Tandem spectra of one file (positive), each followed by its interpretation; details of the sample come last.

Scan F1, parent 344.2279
327.2010(1000) C14H31O8+ (NH3 lost); 133.0881(427); 89.0620(424); 177.1121(118) C8H17O4+; 344.2276(80) C14H34NO8+ (precursor)
Result: Ion formula C14H34NO8+; adduct and structure open. Likely class: Organooxygen compounds. Retention 19.2 min.

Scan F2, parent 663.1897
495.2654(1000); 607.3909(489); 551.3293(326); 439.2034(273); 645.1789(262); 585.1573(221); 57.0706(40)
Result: Unassigned. Retention 19.0 min.

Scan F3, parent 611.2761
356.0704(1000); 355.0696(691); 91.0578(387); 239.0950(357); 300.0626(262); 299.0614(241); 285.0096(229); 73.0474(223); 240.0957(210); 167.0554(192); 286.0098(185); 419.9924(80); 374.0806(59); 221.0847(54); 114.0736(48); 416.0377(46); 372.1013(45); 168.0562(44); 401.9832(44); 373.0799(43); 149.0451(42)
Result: No confident match or formula. Retention 18.6 min.

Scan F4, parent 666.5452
666.5453(1000) C43H72NO4+ (precursor); 255.2103(370) C19H27+; 648.5342(261) C43H70NO3+ (H2O lost); 138.0914(231) C8H12NO+; 161.1322(143) C12H17+; 511.4504(56) C35H59O2+; 136.0759(56) C8H10NO+; 147.1166(45) C11H15+; 145.1012(27) C11H13+; 159.1169(25) C12H15+; 107.0856(17) C8H11+
Result: Ion formula probably C43H72NO4+. Retention 18.3 min.

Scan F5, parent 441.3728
441.3722(1000) C30H49O2+ (precursor); 423.3623(488) C30H47O+ (H2O lost); 109.1015(319) C8H13+; 95.0858(254) C7H11+; 121.1013(238) C9H13+; 149.1328(237) C11H17+; 203.1792(197) C15H23+; 81.0704(194) C6H9+; 135.1170(188) C10H15+; 127.1117(173) C8H15O+; 123.1169(172) C9H15+; 418.9938(167); 147.1167(152) C11H15+; 107.0856(142) C8H11+; 161.1324(141) C12H17+; 93.0703(119) C7H9+; 217.1946(118) C16H25+; 189.1637(106) C14H21+; 201.1631(98) C15H21+; 69.0704(98) C5H9+; 177.1636(94) C13H21+; 133.1011(89) C10H13+
Result: Ion formula C30H49O2+; adduct and structure open. Likely class: Prenol lipids. Retention 18.8 min.

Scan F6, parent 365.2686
347.2578(1000) C22H35O3+ (H2O lost); 365.2684(563) C22H37O4+ (precursor); 217.1433(164) C11H21O4+; 135.1168(130) C10H15+; 193.1223(101) C12H17O2+; 319.2631(86) C21H35O2+ (CH2O2 lost); 205.1587(81) C14H21O+; 153.1273(64) C10H17O+; 179.1428(63) C12H19O+
Result: Ion formula C22H37O4+; adduct and structure open. Likely class: Fatty Acyls. Retention 18.3 min.

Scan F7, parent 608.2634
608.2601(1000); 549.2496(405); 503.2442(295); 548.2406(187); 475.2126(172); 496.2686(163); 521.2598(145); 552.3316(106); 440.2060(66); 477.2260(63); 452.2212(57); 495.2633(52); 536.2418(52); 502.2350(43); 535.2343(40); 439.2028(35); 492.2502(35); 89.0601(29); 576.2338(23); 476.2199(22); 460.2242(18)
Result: No confident match or formula. Retention 18.6 min.

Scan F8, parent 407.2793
149.0233(1000) C8H5O3+; 167.0336(247) C8H7O4+; 71.0861(231) C5H11+; 57.0706(174) C4H9+; 371.0599(117); 109.1012(73) C8H13+; 407.2846(72); 69.0703(71) C5H9+; 113.1328(59) C8H17+; 107.0860(46) C8H11+; 95.0860(42) C7H11+
Result: Likely formula C24H38O5 ([M+H]+, ion C24H39O5+). Likely class: Benzene and substituted derivatives. Retention 18.3 min.

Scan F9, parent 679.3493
679.3485(1000) C40H47N4O6+ (precursor); 601.3173(333) C38H41N4O3+ (C2H6O3 lost); 661.3375(170) C40H45N4O5+ (H2O lost); 629.3115(86) C39H41N4O4+ (CH6O2 lost); 647.3227(41) C39H43N4O5+ (CH4O lost); 503.2447(38) C32H31N4O2+; 591.3336(26) C37H43N4O3+ (C3H4O3 lost); 473.2330(25); 531.2399(24) C33H31N4O3+; 633.3427(18) C39H45N4O4+ (CH2O2 lost); 515.2457(15); 517.2216(15); 620.3361(15); 559.2326(14)
Result: Likely formula C40H46N4O6 ([M+H]+, ion C40H47N4O6+). Likely class: Tetrapyrroles and derivatives. Retention 19.1 min.

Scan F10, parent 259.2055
259.2054(1000) C18H27O+ (precursor); 175.1481(629) C13H19+ (C5H8O lost); 119.0857(176) C9H11+; 201.1635(174) C15H21+ (C3H6O lost); 85.0652(154) C5H9O+; 241.1949(152) C18H25+ (H2O lost); 123.1170(148) C9H15+; 159.1167(124) C12H15+; 135.0805(122) C9H11O+; 71.0497(100) C4H7O+; 161.1323(87) C12H17+ (C6H10O lost); 171.1168(82) C13H15+ (C5H12O lost); 133.1011(81) C10H13+; 203.1430(81) C14H19O+ (C4H8 lost); 185.1322(80) C14H17+ (C4H10O lost); 145.1012(72) C11H13+; 109.1014(69) C8H13+; 69.0704(65) C5H9+; 95.0860(56) C7H11+; 215.1794(51) C16H23+ (C2H4O lost); 107.0859(49) C8H11+; 176.1557(46)
Result: Ion formula C18H27O+; adduct and structure open. Likely class: Prenol lipids. Retention 18.4 min.

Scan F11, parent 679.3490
601.3165(1000) C38H41N4O3+ (C2H6O3 lost); 679.3483(989) C40H47N4O6+ (precursor); 661.3377(741) C40H45N4O5+ (H2O lost); 629.3115(198) C39H41N4O4+ (CH6O2 lost); 473.2299(78); 531.2386(48) C33H31N4O3+
Result: Likely formula C40H46N4O6 ([M+H]+, ion C40H47N4O6+). Likely class: Tetrapyrroles and derivatives. Retention 18.4 min.

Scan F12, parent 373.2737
271.2053(1000) C19H27O+; 373.2732(457) C24H37O3+ (precursor); 229.1584(449) C16H21O+; 299.2001(270) C20H27O2+ (C4H10O lost); 201.1272(175) C14H17O+; 317.2106(145) C20H29O3+ (C4H8 lost); 253.1950(79) C19H25+; 281.1893(54); 187.1119(49) C13H15O+
Result: Ion formula C24H37O3+; adduct and structure open. Retention 18.8 min.

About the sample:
Organism: Solanum pseudoquina
Acquired on: Q Exactive Plus
Preparation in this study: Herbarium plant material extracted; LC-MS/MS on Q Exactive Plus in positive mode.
Method: positive mode, Q Exactive Plus
Material: herbarium plant specimen
Title: RFA Herbarium Solanum samples 2018
